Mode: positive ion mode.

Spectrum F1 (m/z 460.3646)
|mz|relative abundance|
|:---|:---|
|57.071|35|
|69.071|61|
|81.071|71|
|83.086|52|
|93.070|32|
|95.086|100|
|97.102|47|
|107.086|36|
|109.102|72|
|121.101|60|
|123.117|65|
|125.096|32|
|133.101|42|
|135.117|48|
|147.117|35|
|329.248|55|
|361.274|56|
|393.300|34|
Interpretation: Likely formula C25H46O6 ([M+NH4]+, ion C25H50NO6+). Estimated probability 0.99. Retention time: 708 s.
Fragment ions: 393.300 C24H41O4+ (CH9NO2 lost); 361.274 C23H37O3+ (C2H13NO3 lost); 329.248 C22H33O2+; 147.117 C11H15+; 135.117 C10H15+; 133.101 C10H13+; 125.096 C8H13O+; 123.117 C9H15+; 121.101 C9H13+; 109.102 C8H13+; 107.086 C8H11+; 97.102 C7H13+; 95.086 C7H11+; 93.070 C7H9+; 83.086 C6H11+; 81.071 C6H9+; 69.071 C5H9+; 57.071 C4H9+

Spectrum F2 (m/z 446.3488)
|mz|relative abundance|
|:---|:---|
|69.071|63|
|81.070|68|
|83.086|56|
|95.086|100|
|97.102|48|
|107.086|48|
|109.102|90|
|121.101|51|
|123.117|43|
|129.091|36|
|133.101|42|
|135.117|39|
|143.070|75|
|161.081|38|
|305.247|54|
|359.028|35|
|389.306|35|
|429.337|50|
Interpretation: Likely formula C24H44O6 ([M+NH4]+, ion C24H48NO6+). Estimated probability 0.94. Retention time: 709 s.
Fragment ions: 161.081 C7H13O4+; 143.070 C7H11O3+; 135.117 C10H15+; 133.101 C10H13+; 129.091 C7H13O2+; 123.117 C9H15+; 121.101 C9H13+; 109.102 C8H13+; 107.086 C8H11+; 97.102 C7H13+; 95.086 C7H11+; 83.086 C6H11+; 81.070 C6H9+; 69.071 C5H9+

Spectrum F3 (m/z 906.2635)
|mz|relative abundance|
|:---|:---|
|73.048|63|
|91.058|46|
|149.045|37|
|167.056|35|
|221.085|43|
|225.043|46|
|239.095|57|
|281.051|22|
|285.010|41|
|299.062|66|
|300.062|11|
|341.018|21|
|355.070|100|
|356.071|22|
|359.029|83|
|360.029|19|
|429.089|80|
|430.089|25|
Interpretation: Not annotated. Retention time: 708 s.

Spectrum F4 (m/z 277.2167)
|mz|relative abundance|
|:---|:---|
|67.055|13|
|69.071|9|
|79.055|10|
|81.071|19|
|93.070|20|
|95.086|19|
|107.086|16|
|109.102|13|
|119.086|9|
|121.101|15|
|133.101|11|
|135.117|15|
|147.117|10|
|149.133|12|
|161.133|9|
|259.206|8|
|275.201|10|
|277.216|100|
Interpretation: Composition C18H29O2+; not identified further. Estimated probability 1.00. Retention time: 708 s.
Fragment ions: 277.216 precursor; 259.206 C18H27O+ (H2O lost); 161.133 C12H17+; 149.133 C11H17+; 147.117 C11H15+; 135.117 C10H15+; 133.101 C10H13+; 121.101 C9H13+; 119.086 C9H11+; 109.102 C8H13+; 107.086 C8H11+; 95.086 C7H11+; 93.070 C7H9+; 81.071 C6H9+; 79.055 C6H7+; 69.071 C5H9+; 67.055 C5H7+

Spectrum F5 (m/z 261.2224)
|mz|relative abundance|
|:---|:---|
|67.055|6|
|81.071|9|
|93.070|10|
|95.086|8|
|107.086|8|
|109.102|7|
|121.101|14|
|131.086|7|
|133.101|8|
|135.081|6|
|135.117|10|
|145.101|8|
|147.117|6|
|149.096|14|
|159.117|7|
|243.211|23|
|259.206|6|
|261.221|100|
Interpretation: Composition C18H29O+; not identified further. Class: Fatty Acyls. Estimated probability 0.99. Retention time: 709 s.
Fragment ions: 261.221 precursor; 243.211 C18H27+ (H2O lost); 159.117 C12H15+; 149.096 C10H13O+; 147.117 C11H15+; 145.101 C11H13+; 135.117 C10H15+; 135.081 C9H11O+; 133.101 C10H13+; 131.086 C10H11+; 121.101 C9H13+; 109.102 C8H13+; 107.086 C8H11+; 95.086 C7H11+; 93.070 C7H9+; 81.071 C6H9+; 67.055 C5H7+

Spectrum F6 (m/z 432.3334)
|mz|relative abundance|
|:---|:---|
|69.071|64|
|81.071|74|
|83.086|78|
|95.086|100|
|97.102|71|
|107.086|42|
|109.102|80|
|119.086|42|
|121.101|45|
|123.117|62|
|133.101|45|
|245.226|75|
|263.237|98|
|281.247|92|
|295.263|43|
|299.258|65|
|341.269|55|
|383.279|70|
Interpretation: Likely formula C23H42O6 ([M+NH4]+, ion C23H46NO6+). Estimated probability 0.97. Retention time: 708 s.
Fragment ions: 383.279 C22H39O5+ (CH7NO lost); 341.269 C20H37O4+ (C3H9NO2 lost); 299.258 C18H35O3+; 295.263 C19H35O2+; 281.247 C18H33O2+; 133.101 C10H13+; 123.117 C9H15+; 121.101 C9H13+; 119.086 C9H11+; 109.102 C8H13+; 107.086 C8H11+; 97.102 C7H13+; 95.086 C7H11+; 83.086 C6H11+; 81.071 C6H9+; 69.071 C5H9+

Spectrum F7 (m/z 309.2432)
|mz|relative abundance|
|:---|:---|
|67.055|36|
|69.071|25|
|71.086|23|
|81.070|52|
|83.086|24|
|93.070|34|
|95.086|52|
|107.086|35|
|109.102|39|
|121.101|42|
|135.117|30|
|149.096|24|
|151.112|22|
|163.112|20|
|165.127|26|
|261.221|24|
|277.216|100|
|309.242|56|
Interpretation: Composition C19H33O3+; not identified further. Class: Fatty Acyls. Estimated probability 1.00. Retention time: 710 s.
Fragment ions: 309.242 precursor; 277.216 C18H29O2+ (CH4O lost); 261.221 C18H29O+ (CH4O2 lost); 165.127 C11H17O+; 163.112 C11H15O+; 151.112 C10H15O+; 149.096 C10H13O+; 135.117 C10H15+; 121.101 C9H13+; 109.102 C8H13+; 107.086 C8H11+; 95.086 C7H11+; 93.070 C7H9+; 83.086 C6H11+; 81.070 C6H9+; 71.086 C5H11+; 69.071 C5H9+; 67.055 C5H7+

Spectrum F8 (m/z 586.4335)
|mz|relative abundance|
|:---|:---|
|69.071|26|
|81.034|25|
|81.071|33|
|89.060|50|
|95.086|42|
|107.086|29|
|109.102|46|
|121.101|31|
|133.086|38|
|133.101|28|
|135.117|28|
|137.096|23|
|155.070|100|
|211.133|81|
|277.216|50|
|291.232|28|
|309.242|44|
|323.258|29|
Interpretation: Likely formula C32H56O8 ([M+NH4]+, ion C32H60NO8+). Estimated probability 0.99. Retention time: 710 s.
Fragment ions: 323.258 C20H35O3+; 309.242 C19H33O3+; 291.232 C19H31O2+; 277.216 C18H29O2+; 211.133 C12H19O3+; 155.070 C8H11O3+; 137.096 C9H13O+; 135.117 C10H15+; 133.101 C10H13+; 121.101 C9H13+; 109.102 C8H13+; 107.086 C8H11+; 95.086 C7H11+; 81.071 C6H9+; 81.034 C5H5O+; 69.071 C5H9+

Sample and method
Listed for the study as a whole: Synechococcus, environmental samples
Mass spectrometer: Q Exactive HF-X
Preparation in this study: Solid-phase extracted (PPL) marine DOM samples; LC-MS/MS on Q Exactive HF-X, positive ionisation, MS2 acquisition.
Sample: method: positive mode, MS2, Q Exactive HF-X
Data set: DOM Interlab-LCMS 2021 - lab 18
Keywords: DOM, Interlab LCMS
